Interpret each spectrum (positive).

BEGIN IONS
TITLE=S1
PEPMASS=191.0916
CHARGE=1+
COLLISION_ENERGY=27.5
56.9656 117
72.9378 141
81.0705 706 C6H9+ (loss of C2H6O5)
109.0651 862 C7H9O+ (loss of CH6O4)
111.0444 298 C6H7O2+ (loss of C2H8O3)
113.9640 127
127.0755 227 C7H11O2+ (loss of CH2O2 + H2O)
137.0597 999 C8H9O2+ (loss of 3 H2O)
155.0701 229 C8H11O3+ (loss of 2 H2O)
173.0808 322 C8H13O4+ (loss of H2O)
END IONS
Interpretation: C8H15O5+; most likely C8H14O5 as [M+H]+. No structure assigned.

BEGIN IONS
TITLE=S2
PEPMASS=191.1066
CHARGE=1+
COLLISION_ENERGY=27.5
79.0547 194 C6H7+ (loss of C6H8O2)
81.0705 999 C6H9+ (loss of C6H6O2)
91.0547 237 C7H7+ (loss of C5H8O2)
95.0496 509 C6H7O+ (loss of C6H8O)
105.0703 181 C8H9+ (loss of C4H6O2)
109.0653 255 C7H9O+ (loss of C5H6O)
131.0856 470 C10H11+ (loss of C2H4O2)
145.1017 176 C11H13+ (loss of CH2O2)
149.0962 738 C10H13O+ (loss of C2H2O)
191.1062 470 precursor
END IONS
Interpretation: The ion is C12H15O2+.

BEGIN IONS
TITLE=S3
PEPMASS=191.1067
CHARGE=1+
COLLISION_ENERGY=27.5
67.0550 532 C5H7+ (loss of C7H8O2)
91.0547 488 C7H7+ (loss of C5H8O2)
95.0497 363 C6H7O+ (loss of C6H8O)
105.0704 361 C8H9+ (loss of C4H6O2)
117.0701 400 C9H9+ (loss of C3H6O2)
131.0856 399 C10H11+ (loss of C2H4O2)
145.1012 743 C11H13+ (loss of CH2O2)
155.0852 865 C12H11+ (loss of 2 H2O)
173.0959 951 C12H13O+ (loss of H2O)
191.1065 999 precursor
END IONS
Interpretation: The ion is C12H15O2+.
Structure candidates, most likely first: CCC=Cc1oc(O)c2c1CCC=C2 as [M+H]+: 0.09; O=C1CC2CCC(=O)C2CC=CCCO1 as [M+H-H2O]+: 0.05; O=C(O)CCCCCCC1=CC=CC1=O as [M+H-H2O]+ (in silico): 0.04; something else: 0.82

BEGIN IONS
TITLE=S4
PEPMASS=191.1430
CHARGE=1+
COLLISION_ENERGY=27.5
81.0342 205 C5H5O+ (loss of C8H14)
81.0705 417 C6H9+ (loss of C7H10O)
91.0544 280 C7H7+ (loss of C6H12O)
105.0702 999 C8H9+ (loss of C5H10O)
123.0404 220
131.0858 973 C10H11+ (loss of C3H8O)
135.0446 220
173.1329 273 C13H17+ (loss of H2O)
177.0521 226
191.1424 387 precursor
END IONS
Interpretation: C13H19O+; most likely C13H18O as [M+H]+. No structure assigned.

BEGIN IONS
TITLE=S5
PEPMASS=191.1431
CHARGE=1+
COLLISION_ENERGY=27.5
105.0702 343 C8H9+ (loss of C5H10O)
107.0859 367 C8H11+ (loss of C5H8O)
109.0651 903 C7H9O+ (loss of C6H10)
109.1015 999 C8H13+ (loss of C5H6O)
121.1013 313 C9H13+ (loss of C4H6O)
131.0856 425 C10H11+ (loss of C3H8O)
135.0804 890 C9H11O+ (loss of C4H8)
173.0596 328
173.1324 430 C13H17+ (loss of H2O)
191.1430 737 precursor
END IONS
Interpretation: The ion is C13H19O+.
Structure candidates for C13H18O [M+H]+, most likely first: 4-(2,6,6-trimethylcyclohex-2-en-1-ylidene)but-3-en-2-one, CC(=O)C=C=C1C(C)=CCCC1(C)C: 0.23; 4-(6,6-dimethyl-2-bicyclo[3.1.1]hept-2-enyl)but-3-en-2-one, CC(=O)C=CC1=CCC2CC1C2(C)C: 0.08; something else: 0.69

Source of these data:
Species named by the depositors: Ginkgo biloba
Acquired on: Q Exactive
Title: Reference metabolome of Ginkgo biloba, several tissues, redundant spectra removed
